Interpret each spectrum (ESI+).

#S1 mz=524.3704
86.0955 = 0.018
88.0388 = 0.019
104.1070 = 0.128 <C5H14NO+>
106.0501 = 0.040 <C3H8NO3+>
124.9998 = 0.033 <C2H6O4P+>
155.0107 = 0.020 <C3H8O5P+>
184.0726 = 0.480 <C5H15NO4P+>
185.0756 = 0.019
258.1068 = 0.018
341.3032 = 0.187 <C21H41O3+>
342.3096 = 0.025
354.2972 = 0.019
421.2725 = 0.065 <C21H42O6P+>
422.2740 = 0.014
506.3585 = 0.029 <C26H53NO6P+>
508.3013 = 0.045
509.3121 = 0.021
524.3699 = 1.000 <C26H55NO7P+ (precursor)>
ID: lysophosphatidylcholine; LPC 18:0; C26H54NO7P; [M+H]+. Branching and the place of the chain on the backbone are not determined. Retention 8.5 min.

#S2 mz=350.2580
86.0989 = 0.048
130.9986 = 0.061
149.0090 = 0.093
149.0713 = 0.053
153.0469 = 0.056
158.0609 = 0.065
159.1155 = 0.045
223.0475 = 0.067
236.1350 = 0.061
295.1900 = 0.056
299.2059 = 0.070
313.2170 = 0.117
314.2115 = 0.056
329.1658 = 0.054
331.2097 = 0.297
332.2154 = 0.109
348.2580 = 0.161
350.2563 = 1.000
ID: Unknown. Retention 9.7 min.

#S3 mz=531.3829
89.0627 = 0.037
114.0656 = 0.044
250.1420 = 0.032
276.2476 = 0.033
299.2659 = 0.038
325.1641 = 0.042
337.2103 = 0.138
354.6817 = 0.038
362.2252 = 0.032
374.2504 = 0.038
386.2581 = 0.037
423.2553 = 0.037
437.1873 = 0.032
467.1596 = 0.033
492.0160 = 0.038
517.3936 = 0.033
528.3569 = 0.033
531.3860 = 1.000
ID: Not annotated. Retention 9.2 min.

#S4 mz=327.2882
81.0695 = 0.359 <C6H9+>
83.0515 = 0.155
83.0880 = 0.310
95.0862 = 0.591 <C7H11+>
97.1012 = 0.563 <C7H13+>
109.1030 = 0.180
111.1152 = 0.285 <C8H15+>
121.1026 = 0.166 <C9H13+>
147.1245 = 0.166
149.1296 = 0.239
165.1647 = 0.137 <C12H21+>
169.1198 = 0.208
197.1578 = 0.155
245.2238 = 0.239 <C18H29+>
263.2384 = 0.440 <C18H31O+>
265.2513 = 0.148 <C18H33O+>
281.2464 = 1.000 <C18H33O2+>
309.2767 = 0.148 <C20H37O2+>
ID: Ion formula probably C20H39O3+. Likely class: Fatty Acyls. Confidence 0.86. Retention 9.6 min.

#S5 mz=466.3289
107.0900 = 0.046
136.0473 = 0.035
161.0506 = 0.043
177.1642 = 0.037 <C13H21+>
198.0530 = 0.037
201.0552 = 0.050
220.0220 = 0.038
235.1330 = 0.049 <C14H19O3+>
290.1628 = 0.042
294.3148 = 0.533 <C20H40N+>
295.3181 = 0.072
312.3265 = 0.087 <C20H42NO+>
313.3392 = 0.068
392.3000 = 0.041
425.2809 = 0.038
449.2603 = 0.052
463.3148 = 0.058
466.3292 = 1.000 <C23H49NO6P+ (precursor)>
ID: The ion is C23H49NO6P+. Likely class: Glycerophospholipids. Confidence 0.92. Retention 8.8 min.

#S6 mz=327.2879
83.0869 = 0.496 <C6H11+>
95.0858 = 0.458 <C7H11+>
109.1016 = 0.784 <C8H13+>
111.1152 = 0.458 <C8H15+>
121.0987 = 0.292
123.1161 = 0.386 <C9H15+>
167.1439 = 0.364 <C11H19O+>
175.1457 = 0.269
179.1337 = 0.265
189.1618 = 0.265
193.1539 = 0.292
245.2258 = 0.720 <C18H29+>
246.2249 = 0.273
263.2346 = 1.000 <C18H31O+>
264.2393 = 0.402
281.2464 = 0.860 <C18H33O2+>
282.2465 = 0.530
327.2858 = 0.413 <C20H39O3+ (precursor)>
ID: The ion is C20H39O3+. Likely class: Fatty Acyls. Confidence 0.94. Retention 9.7 min.

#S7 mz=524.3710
86.0966 = 0.050 <C5H12N+>
125.0006 = 0.067 <C2H6O4P+>
166.0603 = 0.011
169.0201 = 0.010
184.0723 = 1.000 <C5H15NO4P+>
185.0768 = 0.053
186.0761 = 0.023
258.1126 = 0.018
314.2846 = 0.015
341.2994 = 0.055
342.2129 = 0.015
431.2257 = 0.011
484.2601 = 0.014
506.3537 = 0.017
508.3179 = 0.013
521.2795 = 0.014
522.3263 = 0.018
524.3708 = 0.482 <C26H55NO7P+ (precursor)>
ID: The ion is C26H55NO7P+. Likely class: Glycerophospholipids. Confidence 1.00. Retention 8.4 min.

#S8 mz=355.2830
81.0725 = 0.144
93.0741 = 0.062
95.0860 = 0.139 <C7H11+>
121.0992 = 0.079
123.1169 = 0.147 <C9H15+>
133.1026 = 0.099 <C10H13+>
137.1324 = 0.117 <C10H17+>
161.1316 = 0.055 <C12H17+>
163.1491 = 0.103 <C12H19+>
165.1655 = 0.132
189.1626 = 0.056 <C14H21+>
245.2258 = 0.550 <C18H29+>
246.2260 = 0.094
263.2352 = 1.000 <C18H31O+>
264.2433 = 0.238
337.2736 = 0.221 <C21H37O3+>
338.2733 = 0.058
355.2818 = 0.472 <C21H39O4+ (precursor)>
ID: Level 3: C21H38O4 | [M+H]+ | MG 18:2 or isomer. Compound class: monoacylglycerol. Retention 9.2 min.

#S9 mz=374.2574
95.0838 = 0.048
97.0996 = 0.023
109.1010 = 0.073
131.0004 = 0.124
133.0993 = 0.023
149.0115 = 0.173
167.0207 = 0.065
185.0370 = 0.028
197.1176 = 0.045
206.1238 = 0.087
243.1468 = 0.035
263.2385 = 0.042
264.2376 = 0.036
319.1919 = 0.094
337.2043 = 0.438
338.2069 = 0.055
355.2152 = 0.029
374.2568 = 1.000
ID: Unknown. Retention 9.2 min.

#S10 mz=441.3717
95.0847 = 0.237 <C7H11+>
109.1030 = 0.125
111.0841 = 0.109
119.0847 = 0.206 <C9H11+>
121.1021 = 0.188 <C9H13+>
135.1146 = 0.110
145.1020 = 0.139 <C11H13+>
163.1525 = 0.107
177.1636 = 0.116 <C13H21+>
195.1750 = 0.248 <C13H23O+>
203.1799 = 0.183 <C15H23+>
219.1760 = 0.270 <C15H23O+>
221.1862 = 0.150
229.1956 = 0.367 <C17H25+>
423.3524 = 0.334
439.2577 = 0.148
439.3586 = 0.110
441.3718 = 1.000 <C30H49O2+ (precursor)>
ID: The ion is C30H49O2+. Confidence 0.93. Retention 8.4 min.

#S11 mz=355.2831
81.0704 = 0.210 <C6H9+>
95.0855 = 0.125 <C7H11+>
97.1026 = 0.085 <C7H13+>
123.1161 = 0.166 <C9H15+>
133.0985 = 0.087
135.1159 = 0.093 <C10H15+>
149.1300 = 0.141
161.1299 = 0.110
163.1468 = 0.147 <C12H19+>
165.1602 = 0.103
245.2245 = 0.537 <C18H29+>
246.2258 = 0.137
263.2365 = 1.000 <C18H31O+>
264.2388 = 0.211
265.2514 = 0.112 <C18H33O+>
337.2688 = 0.459
338.2857 = 0.078
355.2827 = 0.801 <C21H39O4+ (precursor)>
ID: Ion C21H39O4+, likely [M+H]+ of C21H38O4; structure open. Likely class: Fatty Acyls. Confidence 0.94. Retention 9.2 min.

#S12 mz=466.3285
98.9840 = 0.016 <H4O4P+>
124.0165 = 0.009
155.0105 = 0.049 <C3H8O5P+>
198.0525 = 0.018 <C5H13NO5P+>
283.1753 = 0.012
294.3132 = 0.295 <C20H40N+>
295.3182 = 0.071
296.3182 = 0.010
312.3237 = 0.084 <C20H42NO+>
392.2874 = 0.019
423.2858 = 0.039 <C21H44O6P+>
425.2632 = 0.010
425.3025 = 0.015 <C21H46O6P+>
445.2770 = 0.009
448.3210 = 0.061 <C23H47NO5P+>
449.3167 = 0.011
464.2978 = 0.011
466.3289 = 1.000 <C23H49NO6P+ (precursor)>
ID: Ion C23H49NO6P+, likely [M+H]+ of C23H48NO6P; structure open. Likely class: Glycerophospholipids. Confidence 0.94. Retention 8.7 min.
Ranked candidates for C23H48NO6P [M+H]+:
- CCCCCCCCC=CCCCCCCCCNCCOP(=O)(O)OCC(O)CO (in silico) 0.09
- other 0.91

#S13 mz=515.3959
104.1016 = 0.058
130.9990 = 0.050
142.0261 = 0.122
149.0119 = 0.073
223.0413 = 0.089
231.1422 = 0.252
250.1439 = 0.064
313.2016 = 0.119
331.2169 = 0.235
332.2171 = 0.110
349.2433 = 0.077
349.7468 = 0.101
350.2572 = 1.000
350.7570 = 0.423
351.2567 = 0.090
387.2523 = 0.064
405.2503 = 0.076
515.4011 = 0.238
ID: Unassigned. Retention 9.7 min.

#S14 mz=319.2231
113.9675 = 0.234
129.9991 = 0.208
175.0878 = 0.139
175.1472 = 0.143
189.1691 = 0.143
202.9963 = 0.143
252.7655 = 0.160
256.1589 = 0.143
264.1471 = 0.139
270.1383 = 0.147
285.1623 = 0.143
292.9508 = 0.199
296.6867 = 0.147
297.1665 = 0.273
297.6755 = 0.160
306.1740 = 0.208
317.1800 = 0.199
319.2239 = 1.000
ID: No annotation. Retention 8.4 min.

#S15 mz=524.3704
86.0975 = 0.015
88.0398 = 0.011
104.1073 = 0.112 <C5H14NO+>
106.0499 = 0.013
124.9991 = 0.027 <C2H6O4P+>
155.0106 = 0.008
166.0636 = 0.006
184.0720 = 0.423 <C5H15NO4P+>
185.0744 = 0.022
186.0764 = 0.005
258.1088 = 0.009
341.3026 = 0.073 <C21H41O3+>
342.3014 = 0.011
421.2687 = 0.013
506.3631 = 0.038 <C26H53NO6P+>
507.3623 = 0.018
508.3079 = 0.013
524.3699 = 1.000 <C26H55NO7P+ (precursor)>
ID: LPC 18:0, C26H54NO7P, [M+H]+; lysophosphatidylcholine by its class-specific fragments. The spectrum gives chain length, not branching or attachment site. Retention 8.5 min.

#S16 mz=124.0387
78.0324 = 0.070 <C5H4N+>
84.9616 = 0.049
106.0272 = 0.051 <C6H4NO+>
124.0394 = 1.000 <C6H6NO2+ (precursor)>
ID: Ion C6H6NO2+, likely [M+H]+ of C6H5NO2; structure open. Confidence 0.92. Retention 8.9 min.
Ranked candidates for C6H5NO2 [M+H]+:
- Picolinic acid, O=C(O)c1ccccn1 0.48
- 4H-furo[3,2-b]pyrrol-3-ol, Oc1coc2cc[nH]c12 0.07
- 2-hydroxy-4-iminocyclohexa-2,5-dien-1-one, N=C1C=CC(=O)C(O)=C1 0.06
- other 0.39

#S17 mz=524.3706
86.0977 = 0.011
88.0411 = 0.010
104.1074 = 0.129 <C5H14NO+>
105.1119 = 0.006
106.0506 = 0.019 <C3H8NO3+>
124.9991 = 0.034 <C2H6O4P+>
184.0721 = 0.444 <C5H15NO4P+>
185.0762 = 0.030
258.1078 = 0.014
341.3029 = 0.087 <C21H41O3+>
342.3102 = 0.017
421.2720 = 0.014
506.3620 = 0.032 <C26H53NO6P+>
507.3624 = 0.010
508.2996 = 0.024
509.3036 = 0.008
521.2850 = 0.008
524.3693 = 1.000 <C26H55NO7P+ (precursor)>
ID: Lipid: LPC 18:0 (C26H54NO7P, [M+H]+). Branching and the place of the chain on the backbone are not determined. Retention 8.5 min.

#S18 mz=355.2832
81.0706 = 0.127 <C6H9+>
95.0869 = 0.214 <C7H11+>
97.1008 = 0.075 <C7H13+>
119.0865 = 0.082 <C9H11+>
121.1027 = 0.113 <C9H13+>
137.1297 = 0.103
147.1183 = 0.072 <C11H15+>
161.1299 = 0.077
163.1493 = 0.080 <C12H19+>
165.1641 = 0.073 <C12H21+>
166.1639 = 0.065
245.2215 = 0.277
246.2324 = 0.132
263.2350 = 1.000 <C18H31O+>
264.2403 = 0.099
337.2741 = 0.396 <C21H37O3+>
338.2741 = 0.102
355.2818 = 0.491 <C21H39O4+ (precursor)>
ID: C21H38O4, [M+H]+: MG 18:2 or an isomer (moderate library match). Double-bond position and branching are not determined. Compound class: monoacylglycerol. Retention 9.2 min.

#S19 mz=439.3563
119.0839 = 0.072 <C9H11+>
121.1012 = 0.059 <C9H13+>
133.0988 = 0.042
135.1153 = 0.091 <C10H15+>
151.0780 = 0.048
155.0094 = 0.045
161.1309 = 0.057 <C12H17+>
189.1613 = 0.099
191.1778 = 0.339 <C14H23+>
192.1786 = 0.096
201.1628 = 0.100 <C15H21+>
203.1770 = 0.229
205.1932 = 0.197 <C15H25+>
235.1690 = 0.098 <C15H23O2+>
247.1641 = 0.119
249.1889 = 0.086
393.3503 = 0.052 <C29H45+>
439.3560 = 1.000 <C30H47O2+ (precursor)>
ID: The ion is C30H47O2+. Likely class: Prenol lipids. Confidence 0.99. Retention 9.5 min.

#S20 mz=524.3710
124.9997 = 0.062 <C2H6O4P+>
177.0937 = 0.016
184.0726 = 1.000 <C5H15NO4P+>
185.0760 = 0.053
235.7357 = 0.014
257.2498 = 0.016
260.0454 = 0.016
327.2622 = 0.014
330.1691 = 0.022
339.2336 = 0.016
341.2417 = 0.014
341.3037 = 0.137 <C21H41O3+>
342.3000 = 0.019
354.2932 = 0.019
506.3582 = 0.028
508.3068 = 0.028
521.2747 = 0.017
524.3711 = 0.583 <C26H55NO7P+ (precursor)>
ID: The ion is C26H55NO7P+. Likely class: Glycerophospholipids. Confidence 1.00. Retention 8.4 min.

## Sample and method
Organism: Mus musculus
MS platform: maXis
Sample: antibiotics: none; extract: ethanol-water (9:1); material: feces; treatment: normal chow diet; time: 2 months; method: reverse phase C18, ESI positive, maXis Impact HD; strain: C57Bl/6
Title: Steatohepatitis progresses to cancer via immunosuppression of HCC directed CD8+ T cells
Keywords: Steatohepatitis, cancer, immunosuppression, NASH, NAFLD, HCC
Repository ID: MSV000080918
